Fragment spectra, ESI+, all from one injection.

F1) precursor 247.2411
- 247.2415(100.0%) (C18H31+ (precursor))
- 205.1946(3.3%) (C15H25+)
- 191.1790(8.4%) (C14H23+)
- 179.1792(1.8%) (C13H23+)
- 177.1634(10.5%) (C13H21+)
- 165.1634(4.2%) (C12H21+)
- 163.1478(15.9%) (C12H19+)
- 151.1478(3.1%) (C11H19+)
- 149.1322(26.0%) (C11H17+)
- 137.1320(2.3%) (C10H17+)
- 135.1166(35.2%) (C10H15+)
- 123.1166(3.9%) (C9H15+)
- 121.1010(21.3%) (C9H13+)
- 109.1010(7.6%) (C8H13+)
- 107.0854(9.8%) (C8H11+)
- 97.1011(2.3%) (C7H13+)
- 95.0854(10.6%) (C7H11+)
- 93.0698(6.9%) (C7H9+)
Identity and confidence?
Composition C18H31+; not identified further. Estimated probability 1.00. Observed at 30.6 min.

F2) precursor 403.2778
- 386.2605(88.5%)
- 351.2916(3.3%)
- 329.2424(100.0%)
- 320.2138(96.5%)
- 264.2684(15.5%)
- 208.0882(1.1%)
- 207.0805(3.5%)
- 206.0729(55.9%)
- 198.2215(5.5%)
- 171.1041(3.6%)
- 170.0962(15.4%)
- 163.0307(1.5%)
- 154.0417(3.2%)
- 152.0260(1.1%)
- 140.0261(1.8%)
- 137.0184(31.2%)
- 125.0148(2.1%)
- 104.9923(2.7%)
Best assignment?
Not annotated. Observed at 30.6 min.

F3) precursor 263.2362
- 263.2366(100.0%) (C18H31O+ (precursor))
- 245.2259(21.1%) (C18H29+)
- 189.1636(2.1%) (C14H21+)
- 175.1479(3.5%) (C13H19+)
- 165.1635(4.0%) (C12H21+)
- 163.1478(3.7%) (C12H19+)
- 161.1321(3.9%) (C12H17+)
- 151.1480(3.5%) (C11H19+)
- 149.1323(4.5%) (C11H17+)
- 147.1166(3.5%) (C11H15+)
- 137.1323(5.4%) (C10H17+)
- 135.1166(3.7%) (C10H15+)
- 133.1010(3.7%) (C10H13+)
- 123.1166(9.1%) (C9H15+)
- 121.1010(4.3%) (C9H13+)
- 109.1010(12.6%) (C8H13+)
- 107.0855(2.0%) (C8H11+)
- 95.0855(13.6%) (C7H11+)
Which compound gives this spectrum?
Composition C18H31O+; not identified further. Class: Fatty Acyls. Estimated probability 1.00. Observed at 31.2 min.

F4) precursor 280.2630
- 280.2630(100.0%) (C18H34NO+ (precursor))
- 263.2368(67.9%) (C18H31O+)
- 245.2260(44.6%) (C18H29+)
- 179.1793(5.6%) (C13H23+)
- 165.1635(6.8%) (C12H21+)
- 163.1479(5.0%) (C12H19+)
- 161.1323(4.9%)
- 151.1480(4.9%) (C11H19+)
- 149.1323(6.0%) (C11H17+)
- 142.1225(4.3%) (C8H16NO+)
- 137.1323(4.9%) (C10H17+)
- 135.1168(4.7%) (C10H15+)
- 128.1069(5.4%) (C7H14NO+)
- 123.1167(6.5%) (C9H15+)
- 121.1011(4.6%) (C9H13+)
- 114.0913(5.2%) (C6H12NO+)
- 109.1011(8.5%) (C8H13+)
- 95.0855(8.5%) (C7H11+)
What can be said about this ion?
Composition C18H34NO+; not identified further. Class: Fatty Acyls. Estimated probability 1.00. Observed at 31.4 min.

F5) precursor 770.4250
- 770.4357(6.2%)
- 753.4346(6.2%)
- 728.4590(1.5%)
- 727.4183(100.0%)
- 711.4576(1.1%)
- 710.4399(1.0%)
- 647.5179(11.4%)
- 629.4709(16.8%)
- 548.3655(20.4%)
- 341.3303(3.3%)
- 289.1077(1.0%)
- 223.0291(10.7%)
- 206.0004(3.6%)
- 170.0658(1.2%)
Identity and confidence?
Unknown. Observed at 31.5 min.

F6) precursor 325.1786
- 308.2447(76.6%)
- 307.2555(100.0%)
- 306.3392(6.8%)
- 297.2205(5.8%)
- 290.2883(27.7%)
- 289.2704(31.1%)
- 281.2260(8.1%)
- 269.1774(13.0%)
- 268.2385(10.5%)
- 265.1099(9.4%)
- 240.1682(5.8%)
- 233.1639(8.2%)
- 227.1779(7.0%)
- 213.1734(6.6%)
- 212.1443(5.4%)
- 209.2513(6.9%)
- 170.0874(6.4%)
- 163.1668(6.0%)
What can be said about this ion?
Not annotated. Observed at 31.5 min.

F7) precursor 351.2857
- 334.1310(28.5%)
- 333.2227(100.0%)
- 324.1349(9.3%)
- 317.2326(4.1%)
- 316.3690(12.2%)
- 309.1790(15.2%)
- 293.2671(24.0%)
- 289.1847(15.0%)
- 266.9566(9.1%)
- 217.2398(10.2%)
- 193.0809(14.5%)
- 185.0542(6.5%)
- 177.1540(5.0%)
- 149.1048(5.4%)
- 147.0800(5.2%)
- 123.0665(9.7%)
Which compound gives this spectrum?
No annotation. Observed at 31.7 min.

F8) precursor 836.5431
- 793.4586(21.8%)
- 777.4643(8.4%)
- 749.4971(14.0%)
- 713.4909(11.9%) (C43H70O6P+)
- 695.4830(67.2%) (C36H72O10P+)
- 677.4764(9.0%)
- 653.4730(49.9%) (C34H70O9P+)
- 651.5352(23.8%) (C43H71O4+)
- 427.3981(3.6%)
- 341.3044(16.1%) (C21H41O3+)
- 207.9976(5.5%)
- 184.0729(100.0%) (C5H15NO4P+)
- 131.0856(5.4%) (C10H11+)
- 119.0855(3.6%)
- 117.0697(4.0%)
- 109.1011(9.4%) (C8H13+)
- 95.0854(7.7%) (C7H11+)
- 91.0541(5.6%) (C7H7+)
Best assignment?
Lipid PS 40:6 (C46H78NO10P, [M+H]+); chains and positions are not fixed. Estimated probability 0.92. Observed at 31.7 min.

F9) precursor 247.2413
- 247.2417(100.0%) (C18H31+ (precursor))
- 205.1948(3.4%) (C15H25+)
- 191.1792(8.3%) (C14H23+)
- 179.1793(1.3%)
- 177.1635(10.1%) (C13H21+)
- 165.1635(3.8%) (C12H21+)
- 163.1478(14.2%) (C12H19+)
- 151.1480(3.3%) (C11H19+)
- 149.1323(25.1%) (C11H17+)
- 137.1322(2.2%) (C10H17+)
- 135.1167(32.6%) (C10H15+)
- 123.1166(4.7%) (C9H15+)
- 121.1010(21.5%) (C9H13+)
- 109.1010(7.8%) (C8H13+)
- 107.0854(10.2%) (C8H11+)
- 97.1011(1.9%) (C7H13+)
- 95.0855(10.3%) (C7H11+)
- 93.0698(6.2%) (C7H9+)
What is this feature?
Composition C18H31+; not identified further. Estimated probability 1.00. Observed at 31.7 min.

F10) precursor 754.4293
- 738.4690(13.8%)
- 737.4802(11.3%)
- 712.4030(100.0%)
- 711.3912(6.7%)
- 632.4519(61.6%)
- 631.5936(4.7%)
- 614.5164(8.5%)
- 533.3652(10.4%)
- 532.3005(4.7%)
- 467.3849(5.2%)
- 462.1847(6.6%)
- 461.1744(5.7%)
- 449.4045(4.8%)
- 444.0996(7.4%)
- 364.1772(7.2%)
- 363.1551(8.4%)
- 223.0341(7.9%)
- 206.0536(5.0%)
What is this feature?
Unassigned. Observed at 32.7 min.

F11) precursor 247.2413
- 247.2415(100.0%) (C18H31+ (precursor))
- 205.1945(3.4%) (C15H25+)
- 191.1790(8.3%) (C14H23+)
- 179.1791(1.6%) (C13H23+)
- 177.1634(9.7%) (C13H21+)
- 165.1634(3.5%) (C12H21+)
- 163.1478(14.6%) (C12H19+)
- 151.1477(2.6%) (C11H19+)
- 149.1322(25.0%) (C11H17+)
- 137.1322(2.3%) (C10H17+)
- 135.1166(29.3%) (C10H15+)
- 123.1166(3.7%) (C9H15+)
- 121.1010(20.9%) (C9H13+)
- 109.1010(6.7%) (C8H13+)
- 107.0854(9.9%) (C8H11+)
- 97.1011(2.0%) (C7H13+)
- 95.0854(8.8%) (C7H11+)
- 93.0698(5.9%) (C7H9+)
Best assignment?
Composition C18H31+; not identified further. Estimated probability 1.00. Observed at 32.8 min.

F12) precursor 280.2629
- 280.2632(100.0%) (C18H34NO+ (precursor))
- 263.2369(64.9%) (C18H31O+)
- 245.2262(40.9%) (C18H29+)
- 179.1795(5.2%) (C13H23+)
- 165.1636(6.5%) (C12H21+)
- 163.1480(4.6%) (C12H19+)
- 161.1324(4.7%)
- 151.1481(4.7%) (C11H19+)
- 149.1324(5.6%) (C11H17+)
- 142.1225(4.9%) (C8H16NO+)
- 137.1324(4.4%) (C10H17+)
- 135.1168(5.1%) (C10H15+)
- 128.1069(4.9%) (C7H14NO+)
- 123.1167(6.4%) (C9H15+)
- 121.1011(3.8%) (C9H13+)
- 114.0913(5.1%) (C6H12NO+)
- 109.1012(9.1%) (C8H13+)
- 95.0856(8.9%) (C7H11+)
Which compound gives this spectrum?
Composition C18H34NO+; not identified further. Estimated probability 1.00. Observed at 32.9 min.

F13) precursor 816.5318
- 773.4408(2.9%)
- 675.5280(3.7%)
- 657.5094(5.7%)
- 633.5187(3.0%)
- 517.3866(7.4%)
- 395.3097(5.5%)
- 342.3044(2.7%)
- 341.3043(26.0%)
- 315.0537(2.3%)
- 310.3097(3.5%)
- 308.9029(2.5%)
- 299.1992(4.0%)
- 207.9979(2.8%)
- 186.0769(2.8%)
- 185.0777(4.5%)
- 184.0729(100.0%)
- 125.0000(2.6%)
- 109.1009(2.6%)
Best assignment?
No confident match or formula. Observed at 33.1 min.

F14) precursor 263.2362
- 263.2365(100.0%) (C18H31O+ (precursor))
- 245.2258(20.7%) (C18H29+)
- 189.1634(2.1%) (C14H21+)
- 175.1478(2.9%) (C13H19+)
- 165.1635(3.4%) (C12H21+)
- 163.1478(3.4%) (C12H19+)
- 161.1322(3.6%) (C12H17+)
- 151.1478(3.3%) (C11H19+)
- 149.1321(3.8%) (C11H17+)
- 147.1165(3.1%) (C11H15+)
- 137.1321(4.1%) (C10H17+)
- 135.1166(3.3%) (C10H15+)
- 133.1010(3.4%) (C10H13+)
- 123.1166(8.4%) (C9H15+)
- 121.1010(3.8%) (C9H13+)
- 109.1010(13.0%) (C8H13+)
- 107.0854(2.2%) (C8H11+)
- 95.0854(13.0%) (C7H11+)
Which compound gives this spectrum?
Composition C18H31O+; not identified further. Class: Fatty Acyls. Estimated probability 1.00. Observed at 33.3 min.

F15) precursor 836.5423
- 793.4656(8.6%)
- 777.4650(16.6%)
- 749.4937(25.0%)
- 695.4828(27.0%) (C36H72O10P+)
- 692.8035(5.9%)
- 653.4747(55.5%)
- 651.5316(43.5%)
- 618.3580(15.4%)
- 400.1814(9.8%)
- 341.3028(22.3%)
- 207.9979(13.8%)
- 184.0728(100.0%)
- 131.0851(7.1%) (C10H11+)
- 119.0849(7.2%) (C9H11+)
- 109.1020(5.9%) (C8H13+)
- 105.0696(7.5%) (C8H9+)
- 95.0853(8.6%) (C7H11+)
- 91.0544(7.0%) (C7H7+)
Best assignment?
phosphatidylserine; PS 40:6; C46H78NO10P; [M+H]+. Sum composition; the individual chains are not resolved. Observed at 33.8 min.

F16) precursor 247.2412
- 247.2417(100.0%) (C18H31+ (precursor))
- 205.1949(3.3%) (C15H25+)
- 191.1790(8.3%) (C14H23+)
- 179.1791(1.5%) (C13H23+)
- 177.1635(10.0%) (C13H21+)
- 165.1635(3.9%) (C12H21+)
- 163.1478(14.6%) (C12H19+)
- 151.1479(2.8%) (C11H19+)
- 149.1323(25.0%) (C11H17+)
- 137.1322(2.8%) (C10H17+)
- 135.1167(32.3%) (C10H15+)
- 123.1167(4.0%) (C9H15+)
- 121.1011(21.2%) (C9H13+)
- 109.1010(7.9%) (C8H13+)
- 107.0854(9.5%) (C8H11+)
- 97.1012(1.8%) (C7H13+)
- 95.0855(9.8%) (C7H11+)
- 93.0698(6.3%) (C7H9+)
Best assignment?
Composition C18H31+; not identified further. Estimated probability 1.00. Observed at 33.8 min.

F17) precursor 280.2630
- 280.2631(100.0%) (C18H34NO+ (precursor))
- 263.2368(65.3%) (C18H31O+)
- 245.2261(43.1%) (C18H29+)
- 179.1793(6.0%) (C13H23+)
- 165.1636(7.0%) (C12H21+)
- 163.1479(4.8%) (C12H19+)
- 151.1480(4.8%) (C11H19+)
- 149.1324(5.8%) (C11H17+)
- 142.1225(4.3%) (C8H16NO+)
- 137.1324(4.8%) (C10H17+)
- 135.1167(4.7%) (C10H15+)
- 128.1069(5.2%) (C7H14NO+)
- 123.1167(6.0%) (C9H15+)
- 121.1012(4.1%) (C9H13+)
- 114.0913(5.0%) (C6H12NO+)
- 109.1011(8.4%) (C8H13+)
- 97.1012(4.0%) (C7H13+)
- 95.0855(8.3%) (C7H11+)
What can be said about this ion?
Composition C18H34NO+; not identified further. Class: Fatty Acyls. Estimated probability 1.00. Observed at 33.9 min.

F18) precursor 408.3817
- 408.3815(7.2%) (C26H50NO2+ (precursor))
- 294.2795(1.6%)
- 282.2788(11.9%) (C18H36NO+)
- 265.2522(6.3%) (C18H33O+)
- 247.2416(6.2%) (C18H31+)
- 163.1477(1.3%)
- 149.1322(2.2%)
- 144.1380(100.0%) (C8H18NO+)
- 135.1167(3.5%)
- 127.1115(8.6%) (C8H15O+)
- 126.1275(2.7%)
- 121.1010(2.7%)
- 115.1116(10.5%) (C7H15O+)
- 114.0912(1.7%)
- 111.1167(2.1%)
- 109.1011(3.7%)
- 97.1012(4.3%) (C7H13+)
- 95.0854(2.9%)
What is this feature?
Composition C26H50NO2+; not identified further. Estimated probability 0.92. Observed at 34.2 min.

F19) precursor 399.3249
- 399.3255(100.0%) (C27H43O2+ (precursor))
- 381.3150(57.4%) (C27H41O+)
- 371.3301(7.2%) (C26H43O+)
- 363.3042(8.1%) (C27H39+)
- 353.3198(7.5%) (C26H41+)
- 269.1898(13.2%) (C19H25O+)
- 255.1742(7.6%) (C18H23O+)
- 247.2417(17.2%) (C18H31+)
- 187.1115(7.8%) (C13H15O+)
- 175.1115(7.6%) (C12H15O+)
- 173.0959(17.3%) (C12H13O+)
- 147.0802(10.0%) (C10H11O+)
- 135.1167(8.9%) (C10H15+)
- 121.0647(17.1%) (C8H9O+)
- 111.1167(9.3%) (C8H15+)
- 109.1011(10.8%) (C8H13+)
- 97.1012(7.9%) (C7H13+)
- 95.0855(12.0%) (C7H11+)
Identity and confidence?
Best ion formula, uncertain: C27H43O2+. Class: Steroids and steroid derivatives. Estimated probability 0.78. Observed at 34.4 min.

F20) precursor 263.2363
- 263.2366(100.0%) (C18H31O+ (precursor))
- 245.2259(21.5%) (C18H29+)
- 175.1478(2.9%) (C13H19+)
- 165.1635(3.7%) (C12H21+)
- 163.1478(3.6%) (C12H19+)
- 161.1322(3.1%) (C12H17+)
- 151.1479(3.3%) (C11H19+)
- 149.1322(4.0%) (C11H17+)
- 147.1165(3.6%) (C11H15+)
- 137.1321(4.8%) (C10H17+)
- 135.1166(3.7%) (C10H15+)
- 133.1009(3.6%) (C10H13+)
- 123.1166(9.0%) (C9H15+)
- 121.1010(4.3%) (C9H13+)
- 119.0853(1.8%) (C9H11+)
- 109.1010(12.7%) (C8H13+)
- 107.0854(2.3%) (C8H11+)
- 95.0855(12.6%) (C7H11+)
What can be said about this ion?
Composition C18H31O+; not identified further. Class: Fatty Acyls. Estimated probability 1.00. Observed at 34.4 min.

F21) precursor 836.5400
- 777.4645(25.9%)
- 749.4988(18.1%)
- 695.4819(24.2%)
- 653.4741(49.3%)
- 651.5323(44.3%)
- 366.2490(7.9%) (C17H36NO7+)
- 343.3113(6.0%)
- 341.3042(23.0%) (C21H41O3+)
- 310.2238(6.5%)
- 309.2237(6.5%)
- 255.2316(16.6%) (C16H31O2+)
- 227.2003(21.0%) (C14H27O2+)
- 207.9967(9.0%)
- 199.1686(10.3%) (C12H23O2+)
- 184.0729(100.0%)
- 109.1017(7.6%) (C8H13+)
- 95.0854(7.8%) (C7H11+)
- 91.0541(6.2%) (C7H7+)
What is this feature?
phosphatidylserine; PS 40:6; C46H78NO10P; [M+H]+. Observed at 34.9 min.

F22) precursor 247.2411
- 247.2417(100.0%) (C18H31+ (precursor))
- 205.1951(6.8%) (C15H25+)
- 191.1791(14.4%) (C14H23+)
- 179.1792(2.7%)
- 177.1635(17.8%) (C13H21+)
- 165.1635(6.3%) (C12H21+)
- 163.1478(27.3%) (C12H19+)
- 151.1480(4.1%) (C11H19+)
- 149.1323(49.7%) (C11H17+)
- 137.1324(4.3%) (C10H17+)
- 135.1167(67.4%) (C10H15+)
- 123.1167(8.3%) (C9H15+)
- 121.1011(48.4%) (C9H13+)
- 109.1011(16.5%) (C8H13+)
- 107.0854(26.8%) (C8H11+)
- 97.1011(4.2%) (C7H13+)
- 95.0855(23.8%) (C7H11+)
- 93.0698(21.1%) (C7H9+)
Which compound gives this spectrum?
Composition C18H31+; not identified further. Estimated probability 1.00. Observed at 35.0 min.

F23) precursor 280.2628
- 280.2631(100.0%) (C18H34NO+ (precursor))
- 263.2368(66.9%) (C18H31O+)
- 245.2260(42.7%) (C18H29+)
- 179.1792(5.5%) (C13H23+)
- 165.1636(5.9%) (C12H21+)
- 163.1479(4.8%) (C12H19+)
- 161.1323(4.0%)
- 151.1480(4.9%) (C11H19+)
- 149.1323(5.3%) (C11H17+)
- 142.1224(5.1%) (C8H16NO+)
- 135.1167(5.5%) (C10H15+)
- 133.1010(3.9%) (C10H13+)
- 128.1068(5.4%) (C7H14NO+)
- 123.1167(5.8%) (C9H15+)
- 121.1011(4.7%) (C9H13+)
- 114.0913(4.6%) (C6H12NO+)
- 109.1011(8.6%) (C8H13+)
- 95.0855(8.0%) (C7H11+)
Best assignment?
Composition C18H34NO+; not identified further. Estimated probability 1.00. Observed at 35.0 min.

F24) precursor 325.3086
- 325.3065(99.4%) (C21H41O2+ (precursor))
- 271.2628(100.0%) (C17H35O2+)
- 253.2521(18.0%) (C17H33O+)
- 251.2367(2.9%)
- 235.2418(3.8%)
- 233.2255(2.6%)
- 151.1482(2.2%)
- 149.1324(2.4%)
- 139.1116(2.2%)
- 137.1323(4.1%) (C10H17+)
- 135.1168(1.9%)
- 123.1167(7.6%) (C9H15+)
- 117.0908(2.2%)
- 111.1167(4.4%) (C8H15+)
- 109.1011(11.5%) (C8H13+)
- 103.0753(3.5%)
- 97.1011(10.7%) (C7H13+)
- 95.0855(13.5%) (C7H11+)
Best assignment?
Composition C21H41O2+; not identified further. Estimated probability 0.94. Observed at 35.5 min.
Possible structures (probability): 0.18 cyclobutyl heptadecanoate, CCCCCCCCCCCCCCCCC(=O)OC1CCC1 as [M+H]+ | 0.03 CCCCCCCCCCCCCCCCC(=O)OC(C)C(C)O as [M+H-H2O]+ | 0.79 other

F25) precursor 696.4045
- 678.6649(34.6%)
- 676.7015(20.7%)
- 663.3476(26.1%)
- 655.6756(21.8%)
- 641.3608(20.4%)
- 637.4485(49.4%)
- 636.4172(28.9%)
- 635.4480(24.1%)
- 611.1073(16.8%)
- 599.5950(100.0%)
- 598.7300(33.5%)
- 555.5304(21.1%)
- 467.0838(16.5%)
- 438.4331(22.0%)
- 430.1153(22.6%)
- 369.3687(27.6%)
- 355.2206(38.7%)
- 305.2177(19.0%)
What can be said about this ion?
Unknown. Observed at 36.2 min.

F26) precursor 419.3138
- 402.2738(4.6%)
- 363.1006(11.0%)
- 336.2262(4.3%)
- 307.0369(4.4%)
- 231.0067(16.3%)
- 230.0054(11.7%)
- 229.0018(14.3%)
- 210.9890(3.2%)
- 208.0704(4.1%)
- 165.0314(3.7%)
- 149.1234(7.6%)
- 149.0229(100.0%) (C8H5O3+)
- 148.1202(15.2%)
- 147.1163(21.6%) (C11H15+)
- 147.0201(5.6%)
- 121.1013(3.3%)
- 95.0853(4.3%) (C7H11+)
- 91.0537(3.4%)
Annotation?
Ion C26H43O4+, likely [M+H]+ of C26H42O4; structure open. Estimated probability 0.95. Observed at 36.3 min.
Possible structures for C26H42O4 [M+H]+ (probability): 0.30 Diisononyl phthalate, CC(C)CCCCCCOC(=O)c1ccccc1C(=O)OCCCCCCC(C)C | 0.06 Octyl decyl phthalate, CCCCCCCCCCOC(=O)c1ccccc1C(=O)OCCCCCCCC | 0.04 Dinonyl phthalate, CCCCCCCCCOC(=O)c1ccccc1C(=O)OCCCCCCCCC | 0.03 Di(2-nonyl) phthalate, CCCCCCCC(C)OC(=O)c1ccccc1C(=O)OC(C)CCCCCCC | 0.57 other

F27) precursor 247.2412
- 247.2414(100.0%) (C18H31+ (precursor))
- 205.1947(2.3%) (C15H25+)
- 191.1790(5.2%) (C14H23+)
- 179.1794(0.8%) (C13H23+)
- 177.1633(6.2%) (C13H21+)
- 165.1633(2.7%) (C12H21+)
- 163.1477(9.7%) (C12H19+)
- 151.1478(1.9%) (C11H19+)
- 149.1322(15.4%) (C11H17+)
- 137.1321(1.6%) (C10H17+)
- 135.1165(19.1%) (C10H15+)
- 123.1165(2.6%) (C9H15+)
- 121.1009(12.8%) (C9H13+)
- 109.1010(4.7%) (C8H13+)
- 107.0853(5.4%) (C8H11+)
- 97.1010(1.5%) (C7H13+)
- 95.0854(5.8%) (C7H11+)
- 93.0697(2.9%) (C7H9+)
What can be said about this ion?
Composition C18H31+; not identified further. Estimated probability 1.00. Observed at 36.7 min.

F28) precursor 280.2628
- 280.2632(100.0%) (C18H34NO+ (precursor))
- 263.2369(66.3%) (C18H31O+)
- 245.2262(42.5%) (C18H29+)
- 179.1793(5.3%) (C13H23+)
- 165.1636(6.7%) (C12H21+)
- 163.1480(4.3%) (C12H19+)
- 161.1323(4.4%)
- 151.1481(5.0%) (C11H19+)
- 149.1324(5.7%) (C11H17+)
- 142.1225(4.7%) (C8H16NO+)
- 137.1324(4.3%) (C10H17+)
- 135.1168(5.2%) (C10H15+)
- 128.1069(4.9%) (C7H14NO+)
- 123.1168(6.2%) (C9H15+)
- 121.1012(4.4%) (C9H13+)
- 114.0913(5.1%) (C6H12NO+)
- 109.1011(8.4%) (C8H13+)
- 95.0856(7.5%) (C7H11+)
Best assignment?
Composition C18H34NO+; not identified further. Estimated probability 1.00. Observed at 37.0 min.

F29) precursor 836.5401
- 836.5319(12.5%)
- 793.4638(18.6%)
- 749.4986(21.2%)
- 695.4833(88.2%) (C36H72O10P+)
- 677.4743(7.7%)
- 651.5325(40.8%)
- 509.2030(63.9%)
- 443.2577(6.5%) (C30H35O3+)
- 342.3051(9.7%)
- 341.3045(23.9%) (C21H41O3+)
- 311.2255(6.7%)
- 310.2222(9.3%) (C14H32NO6+)
- 207.9969(8.6%)
- 184.0729(100.0%)
- 142.9478(7.6%)
- 117.0690(6.3%) (C9H9+)
- 95.0853(7.1%) (C7H11+)
- 91.0534(7.0%) (C7H7+)
Which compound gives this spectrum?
[M+H]+ of PS 40:6, C46H78NO10P (rule-based lipid annotation). Observed at 37.3 min.

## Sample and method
Sample origin: Mus musculus
Instrument: LTQ Orbitrap Velos
Extract: MPLEx chloroform/methanol, lipid phase
Material: brain cortex
Treatment: wild-type West Nile virus
Strain: C57BL/6J
Method: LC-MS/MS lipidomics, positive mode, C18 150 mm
Time: 1 days
Project: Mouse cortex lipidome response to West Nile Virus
Tags: omics, lipidomics, WNV
Repository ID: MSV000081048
